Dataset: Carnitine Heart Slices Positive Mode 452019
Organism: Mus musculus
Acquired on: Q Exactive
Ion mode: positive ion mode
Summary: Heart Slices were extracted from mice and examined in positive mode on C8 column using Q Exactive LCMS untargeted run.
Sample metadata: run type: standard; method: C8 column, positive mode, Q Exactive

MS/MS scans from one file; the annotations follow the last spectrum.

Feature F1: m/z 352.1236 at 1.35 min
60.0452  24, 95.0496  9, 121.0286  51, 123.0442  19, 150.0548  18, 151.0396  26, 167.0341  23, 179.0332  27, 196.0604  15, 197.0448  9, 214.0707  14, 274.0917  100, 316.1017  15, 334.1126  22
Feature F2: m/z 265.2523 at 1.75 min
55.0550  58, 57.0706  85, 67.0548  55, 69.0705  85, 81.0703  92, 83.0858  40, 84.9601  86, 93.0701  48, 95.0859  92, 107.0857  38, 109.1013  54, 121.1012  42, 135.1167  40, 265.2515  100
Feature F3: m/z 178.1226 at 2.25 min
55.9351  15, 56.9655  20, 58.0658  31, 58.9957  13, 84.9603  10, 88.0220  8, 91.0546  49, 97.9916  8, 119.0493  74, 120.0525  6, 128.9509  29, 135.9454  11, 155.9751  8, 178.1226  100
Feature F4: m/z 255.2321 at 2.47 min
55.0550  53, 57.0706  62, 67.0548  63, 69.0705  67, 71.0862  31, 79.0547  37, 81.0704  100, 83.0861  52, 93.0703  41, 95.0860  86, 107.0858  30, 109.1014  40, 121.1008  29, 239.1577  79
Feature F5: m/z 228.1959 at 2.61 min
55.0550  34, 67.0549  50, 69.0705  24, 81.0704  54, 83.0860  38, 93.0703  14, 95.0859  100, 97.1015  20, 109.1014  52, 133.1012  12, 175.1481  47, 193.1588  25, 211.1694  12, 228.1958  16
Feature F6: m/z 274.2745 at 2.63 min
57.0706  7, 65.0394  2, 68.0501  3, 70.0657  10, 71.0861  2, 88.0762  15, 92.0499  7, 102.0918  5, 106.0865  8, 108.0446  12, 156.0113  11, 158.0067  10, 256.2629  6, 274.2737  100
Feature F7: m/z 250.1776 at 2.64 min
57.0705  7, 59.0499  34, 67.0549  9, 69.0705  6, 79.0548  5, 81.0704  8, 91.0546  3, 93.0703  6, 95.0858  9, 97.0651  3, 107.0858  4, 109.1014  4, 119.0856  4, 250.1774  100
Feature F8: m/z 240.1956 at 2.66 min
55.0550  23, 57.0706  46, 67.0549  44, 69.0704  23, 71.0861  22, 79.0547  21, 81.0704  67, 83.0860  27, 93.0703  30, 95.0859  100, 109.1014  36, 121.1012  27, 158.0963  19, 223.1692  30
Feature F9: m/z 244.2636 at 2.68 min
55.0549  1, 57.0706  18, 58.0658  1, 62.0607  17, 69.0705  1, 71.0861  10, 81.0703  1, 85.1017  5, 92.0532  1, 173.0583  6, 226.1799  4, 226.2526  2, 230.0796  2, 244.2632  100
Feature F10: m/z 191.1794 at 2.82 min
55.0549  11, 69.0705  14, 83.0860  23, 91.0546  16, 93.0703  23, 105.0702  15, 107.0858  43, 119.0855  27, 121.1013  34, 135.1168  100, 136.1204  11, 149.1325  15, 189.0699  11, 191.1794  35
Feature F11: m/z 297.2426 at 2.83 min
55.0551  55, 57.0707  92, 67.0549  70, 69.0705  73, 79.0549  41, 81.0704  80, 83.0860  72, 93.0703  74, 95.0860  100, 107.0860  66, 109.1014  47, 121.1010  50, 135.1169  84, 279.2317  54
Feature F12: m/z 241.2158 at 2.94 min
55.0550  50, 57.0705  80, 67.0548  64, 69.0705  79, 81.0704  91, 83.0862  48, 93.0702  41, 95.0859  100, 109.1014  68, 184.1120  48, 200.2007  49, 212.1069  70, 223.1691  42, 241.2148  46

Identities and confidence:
F1 (352.1236): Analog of Aceneuramic acid (CC(=O)NC(C(O)CC(=O)C(=O)O)C(O)C(O)C(O)CO); mass difference +42.0106, +C2H2O. (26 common, 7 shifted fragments) Ion C13H22NO10+, neutral C13H21NO10. Treat the relationship as a lead only.
Peak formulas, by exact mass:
  60.0452: C2H6NO+
  95.0496: C6H7O+
  121.0286: C7H5O2+
  123.0442: C7H7O2+
  150.0548: C8H8NO2+
  151.0396: C8H7O3+
  167.0341: C8H7O4+
  179.0332: C9H7O4+
  214.0707: C9H12NO5+
  274.0917: C11H16NO7+ loss of C2H6O3
  334.1126: C13H20NO9+ loss of H2O
F2 (265.2523): The ion is C18H33O+.
Peak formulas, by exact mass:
  55.0550: C4H7+
  57.0706: C4H9+
  67.0548: C5H7+
  69.0705: C5H9+
  81.0703: C6H9+
  83.0858: C6H11+
  93.0701: C7H9+
  95.0859: C7H11+
  107.0857: C8H11+
  109.1013: C8H13+
  121.1012: C9H13+
  135.1167: C10H15+
  265.2515: C18H33O+ (precursor)
F3 (178.1226): Ion C11H16NO+, likely [M+H]+ of C11H15NO; structure open.
Peak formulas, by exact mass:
  58.0658: C3H8N+
  91.0546: C7H7+ loss of C4H9NO
  119.0493: C8H7O+ loss of C3H9N
  178.1226: C11H16NO+ (precursor)
F4 (255.2321): The ion is C16H31O2+.
Peak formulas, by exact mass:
  55.0550: C4H7+
  57.0706: C4H9+
  67.0548: C5H7+
  69.0705: C5H9+
  71.0862: C5H11+
  79.0547: C6H7+
  81.0704: C6H9+
  83.0861: C6H11+
  93.0703: C7H9+
  95.0860: C7H11+
  107.0858: C8H11+
  109.1014: C8H13+
  121.1008: C9H13+
F5 (228.1959): Ion formula probably C13H26NO2+.
Peak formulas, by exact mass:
  55.0550: C4H7+
  67.0549: C5H7+
  69.0705: C5H9+
  81.0704: C6H9+
  83.0860: C6H11+
  93.0703: C7H9+
  95.0859: C7H11+
  97.1015: C7H13+
  109.1014: C8H13+
  133.1012: C10H13+ loss of C3H13NO2
  175.1481: C13H19+ loss of 2 H2O + NH3
  193.1588: C13H21O+ loss of H2O + NH3
  211.1694: C13H23O2+ loss of NH3
  228.1958: C13H26NO2+ (precursor)
F6 (274.2745): The ion is C16H36NO2+.
Peak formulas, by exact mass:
  57.0706: C4H9+
  65.0394: C5H5+
  71.0861: C5H11+
  256.2629: C16H34NO+ loss of H2O
  274.2737: C16H36NO2+ (precursor)
F7 (250.1776): The ion is C13H25NNaO2+. Another ion of the same compound would help confirm this.
Peak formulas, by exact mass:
  57.0705: C4H9+
  59.0499: C3H7O+
  67.0549: C5H7+
  69.0705: C5H9+
  79.0548: C6H7+
  81.0704: C6H9+
  91.0546: C7H7+
  93.0703: C7H9+
  95.0858: C7H11+
  97.0651: C6H9O+
  107.0858: C8H11+
  109.1014: C8H13+
  119.0856: C9H11+
  250.1774: C13H25NNaO2+ (precursor)
F8 (240.1956): Ion C14H26NO2+, likely [M+NH4]+ of C14H22O2; structure open.
Peak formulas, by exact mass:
  55.0550: C4H7+
  57.0706: C4H9+
  67.0549: C5H7+
  69.0704: C5H9+
  71.0861: C5H11+
  79.0547: C6H7+
  81.0704: C6H9+
  83.0860: C6H11+
  93.0703: C7H9+
  95.0859: C7H11+
  109.1014: C8H13+
  121.1012: C9H13+
  223.1692: C14H23O2+ loss of NH3
F9 (244.2636): Ion C15H34NO+, likely [M+H]+ of C15H33NO; structure open.
Candidates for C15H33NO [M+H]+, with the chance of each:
  2-(tridecan-2-ylamino)ethanol, CCCCCCCCCCCC(C)NCCO (15%)
  other (85%)
Peak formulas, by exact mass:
  55.0549: C4H7+
  57.0706: C4H9+
  58.0658: C3H8N+
  62.0607: C2H8NO+
  69.0705: C5H9+
  71.0861: C5H11+
  81.0703: C6H9+
  85.1017: C6H13+
  226.2526: C15H32N+ loss of H2O
  244.2632: C15H34NO+ (precursor)
F10 (191.1794): The ion is C14H23+.
Peak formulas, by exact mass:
  55.0549: C4H7+
  69.0705: C5H9+
  83.0860: C6H11+
  91.0546: C7H7+
  93.0703: C7H9+ loss of C7H14
  105.0702: C8H9+ loss of C6H14
  107.0858: C8H11+ loss of C6H12
  119.0855: C9H11+ loss of C5H12
  121.1013: C9H13+ loss of C5H10
  135.1168: C10H15+ loss of C4H8
  149.1325: C11H17+ loss of C3H6
  191.1794: C14H23+ (precursor)
F11 (297.2426): The ion is C18H33O3+.
Peak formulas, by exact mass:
  55.0551: C4H7+
  57.0707: C4H9+
  67.0549: C5H7+
  69.0705: C5H9+
  79.0549: C6H7+
  81.0704: C6H9+
  83.0860: C6H11+
  93.0703: C7H9+
  95.0860: C7H11+
  107.0860: C8H11+
  109.1014: C8H13+
  121.1010: C9H13+
  135.1169: C10H15+
  279.2317: C18H31O2+ loss of H2O
F12 (241.2158): The ion is C15H29O2+.
Peak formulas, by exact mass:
  55.0550: C4H7+
  57.0705: C4H9+
  67.0548: C5H7+
  69.0705: C5H9+
  81.0704: C6H9+
  83.0862: C6H11+
  93.0702: C7H9+
  95.0859: C7H11+
  109.1014: C8H13+
  241.2148: C15H29O2+ (precursor)
